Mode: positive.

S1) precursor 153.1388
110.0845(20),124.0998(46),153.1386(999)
The ion is C9H17N2+. Estimated probability 1.00. Retention 3.0 min.

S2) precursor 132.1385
58.0660(50) C3H8N+,72.0815(203) C4H10N+,73.0893(20),86.0971(799) C5H12N+,90.0920(334) C4H12NO+,100.1125(54) C6H14N+,114.1282(70) C7H16N+,115.1357(59),132.1384(999) precursor
The ion is C7H18NO+. Estimated probability 1.00. Retention 3.0 min.

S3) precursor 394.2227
135.0804(395) C9H11O+,179.1725(46),209.1172(999) C12H17O3+,295.2510(46),356.7938(56)
Bisphenol A bis(2,3-dihydroxypropyl) ether, CC(C)(c1ccc(OCC(O)CO)cc1)c1ccc(OCC(O)CO)cc1; C21H28O6, [M+NH4]+. No standard was run. Likely class: Benzene and substituted derivatives. Estimated probability 0.90. Retention 3.0 min.
Ranked candidates for C21H28O6 [M+NH4]+: Bisphenol A bis(2,3-dihydroxypropyl) ether, CC(C)(c1ccc(OCC(O)CO)cc1)c1ccc(OCC(O)CO)cc1, p=0.90; none of these, p=0.10

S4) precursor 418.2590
117.0548(200) C5H9O3+,135.0804(537) C9H11O+,159.0341(195),191.1064(999) C12H15O2+,209.1173(743) C12H17O3+,261.7767(174)
Ion C24H36NO5+, likely [M+NH4]+ of C24H32O5; structure open. Likely class: Benzene and substituted derivatives. Estimated probability 0.97. Retention 3.1 min.
Ranked candidates for C24H32O5 [M+NH4]+: CCCOCC(O)COc1ccc(C(C)(C)c2ccc(OCC3CO3)cc2)cc1, p=0.27; CC(C)OCC(O)COc1ccc(C(C)(C)c2ccc(OCC3CO3)cc2)cc1 (in silico), p=0.16; none of these, p=0.57

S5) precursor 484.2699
91.0546(190) C7H7+,135.0803(367) C9H11O+,158.9250(191),185.9892(169),186.2093(185),209.1171(999) C12H17O3+
Ion C28H38NO6+, likely [M+NH4]+ of C28H34O6; structure open. Likely class: Benzene and substituted derivatives. Estimated probability 0.96. Retention 3.1 min.
Ranked candidates for C28H34O6 [M+NH4]+: CC(C)(c1ccc(OCC(O)CO)cc1)c1ccc(OCC(O)COCc2ccccc2)cc1 (in silico), p=0.22; none of these, p=0.78

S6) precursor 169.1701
72.0815(103) C4H10N+,86.0971(233) C5H12N+,100.1122(83) C6H14N+,166.9007(85),169.1697(999) precursor
The ion is C10H21N2+. Estimated probability 1.00. Retention 3.1 min.

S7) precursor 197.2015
55.0547(24) C4H7+,71.0863(143) C5H11+,89.0010(25),98.0970(115) C6H12N+,100.1127(191) C6H14N+,127.1233(72) C7H15N2+,128.0013(33),139.0370(30),142.1218(30),174.0055(33),197.2013(999) precursor
The ion is C12H25N2+. Estimated probability 0.99. Retention 3.1 min.

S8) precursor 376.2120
58.9391(71),82.9323(92),135.0804(646) C9H11O+,161.0971(118) C11H13O+,166.1741(89),173.0967(164) C12H13O+,189.8959(106),191.1066(999) C12H15O2+,209.1172(537) C12H17O3+,243.7387(100)
Neutral formula C21H26O5 ([M+NH4]+); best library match Bisphenol A (2,3-dihydroxypropyl) glycidyl ether, SMILES CC(C)(c1ccc(OCC(O)CO)cc1)c1ccc(OCC2CO2)cc1. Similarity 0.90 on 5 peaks. Retention 3.2 min.

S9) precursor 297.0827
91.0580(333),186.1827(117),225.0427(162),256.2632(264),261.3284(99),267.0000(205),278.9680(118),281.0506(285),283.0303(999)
Not annotated. Retention 3.2 min.

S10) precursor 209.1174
107.0495(60) C7H7O+,135.0805(999) C9H11O+,149.0235(399),149.0446(22),167.0340(22),167.0553(410),169.0348(24),209.1177(150) precursor
The ion is C12H17O3+. May be an in-source fragment. Estimated probability 0.99. Retention 3.2 min.

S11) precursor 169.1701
50.8962(61),51.0322(58),60.0650(68),71.0862(81) C5H11+,72.0815(159) C4H10N+,81.9743(72),86.0972(472) C5H12N+,100.1124(212) C6H14N+,169.1700(999) precursor
The ion is C10H21N2+. Estimated probability 0.99. Retention 3.2 min.

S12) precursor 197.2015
59.0684(21),60.0634(17),71.0864(161) C5H11+,97.0570(18),98.0970(93) C6H12N+,100.1126(155) C6H14N+,127.1228(65) C7H15N2+,143.9947(31),155.9940(28),197.2013(999) precursor
The ion is C12H25N2+. Estimated probability 0.99. Retention 3.2 min.

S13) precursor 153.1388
53.9612(13),55.0523(12),72.0811(15) C4H10N+,124.0996(48),153.1386(999) precursor
The ion is C9H17N2+. Estimated probability 0.97. Retention 3.3 min.

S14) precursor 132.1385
58.0660(41) C3H8N+,72.0815(209) C4H10N+,86.0971(768) C5H12N+,90.0919(306) C4H12NO+,100.1127(42) C6H14N+,114.1280(48) C7H16N+,115.1359(55),132.1384(999) precursor
The ion is C7H18NO+. Likely class: Organonitrogen compounds. Estimated probability 1.00. Retention 3.3 min.

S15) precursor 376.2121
61.0139(63),87.9619(78),93.0434(77),114.9171(89),135.0805(591) C9H11O+,161.0964(157) C11H13O+,173.0960(96) C12H13O+,191.1066(999) C12H15O2+,209.1173(780) C12H17O3+
Neutral formula C21H26O5 ([M+NH4]+); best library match Bisphenol A (2,3-dihydroxypropyl) glycidyl ether, SMILES CC(C)(c1ccc(OCC(O)CO)cc1)c1ccc(OCC2CO2)cc1. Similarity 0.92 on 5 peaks. Retention 3.3 min.

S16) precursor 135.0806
57.9543(65),88.8952(69),93.0377(156),95.0500(107) C6H7O+,107.0496(556) C7H7O+,135.0806(999) precursor
The ion is C9H11O+. Estimated probability 0.98. Retention 3.3 min.

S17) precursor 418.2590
98.9111(134),105.9339(133),117.0548(229) C5H9O3+,135.0803(617) C9H11O+,191.1066(999) C12H15O2+,209.1175(467) C12H17O3+,269.9880(123)
Ion C24H36NO5+, likely [M+NH4]+ of C24H32O5; structure open. Likely class: Benzene and substituted derivatives. Estimated probability 0.97. Retention 3.4 min.
Ranked candidates for C24H32O5 [M+NH4]+: CCCOCC(O)COc1ccc(C(C)(C)c2ccc(OCC3CO3)cc2)cc1, p=0.27; CC(C)OCC(O)COc1ccc(C(C)(C)c2ccc(OCC3CO3)cc2)cc1 (in silico), p=0.16; none of these, p=0.57

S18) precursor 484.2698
79.1143(87),91.0547(187) C7H7+,135.0809(487) C9H11O+,209.0995(138),209.1175(999) C12H17O3+,258.9259(95),269.8569(92),350.6703(105),454.7462(98)
Ion C28H38NO6+, likely [M+NH4]+ of C28H34O6; structure open. Estimated probability 0.96. Retention 3.4 min.
Ranked candidates for C28H34O6 [M+NH4]+: CC(C)(c1ccc(OCC(O)CO)cc1)c1ccc(OCC(O)COCc2ccccc2)cc1 (in silico), p=0.22; none of these, p=0.78

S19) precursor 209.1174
107.0495(77) C7H7O+,135.0806(999) C9H11O+,149.0236(391),149.0447(27),167.0555(335),209.1178(193) precursor
The ion is C12H17O3+. May be an in-source fragment. Estimated probability 0.99. Retention 3.4 min.

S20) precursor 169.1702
67.0644(53),71.0863(60) C5H11+,72.0815(66) C4H10N+,82.0604(56),86.0971(347) C5H12N+,100.1128(96) C6H14N+,147.9972(50),169.1700(999) precursor
The ion is C10H21N2+. Estimated probability 0.99. Retention 3.4 min.

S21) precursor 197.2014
57.0709(22) C4H9+,71.0863(151) C5H11+,98.0971(119) C6H12N+,100.1125(165) C6H14N+,127.1232(78) C7H15N2+,174.0064(26),191.1468(20),197.2013(999) precursor
The ion is C12H25N2+. Estimated probability 0.99. Retention 3.4 min.

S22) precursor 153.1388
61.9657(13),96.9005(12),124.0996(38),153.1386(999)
The ion is C9H17N2+. Estimated probability 0.93. Retention 3.4 min.

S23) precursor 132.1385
58.0660(49) C3H8N+,72.0816(174) C4H10N+,86.0971(780) C5H12N+,90.0919(303) C4H12NO+,100.1126(28),114.1282(56) C7H16N+,115.1359(62),132.1384(999) precursor
The ion is C7H18NO+. Likely class: Organonitrogen compounds. Estimated probability 1.00. Retention 3.4 min.

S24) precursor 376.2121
135.0805(663) C9H11O+,135.8615(69),161.0969(89) C11H13O+,173.0965(101) C12H13O+,191.1066(999) C12H15O2+,194.2484(69),209.1173(804) C12H17O3+,235.8200(73),363.0251(68)
[M+NH4]+, C21H26O5, CC(C)(c1ccc(OCC(O)CO)cc1)c1ccc(OCC2CO2)cc1, Bisphenol A (2,3-dihydroxypropyl) glycidyl ether [level 2]. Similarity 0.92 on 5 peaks. Retention 3.5 min.

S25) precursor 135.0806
61.0120(59),93.0375(161),95.0495(101) C6H7O+,107.0496(669) C7H7O+,122.1369(62),135.0806(999) precursor
The ion is C9H11O+. Estimated probability 1.00. Retention 3.5 min.
Ranked candidates: 1-phenoxypropan-2-ol, CC(O)COc1ccccc1 as [M+H-H2O]+, p=0.15; anol, CC=Cc1ccc(O)cc1 as [M+H]+, p=0.05; none of these, p=0.80

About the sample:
Organism or sample type: Homo sapiens
Instrument: Thermo Scientific Q Exactive Orbitrap
This injection: material: cerebrospinal fluid; treatment: intracerebroventricular transplantation of allogeneic neural stem cells; clinical group: secondary progressive multiple sclerosis; time: 12 months after transplantation; method: lipidomics positive mode; time group: FU12
Dataset: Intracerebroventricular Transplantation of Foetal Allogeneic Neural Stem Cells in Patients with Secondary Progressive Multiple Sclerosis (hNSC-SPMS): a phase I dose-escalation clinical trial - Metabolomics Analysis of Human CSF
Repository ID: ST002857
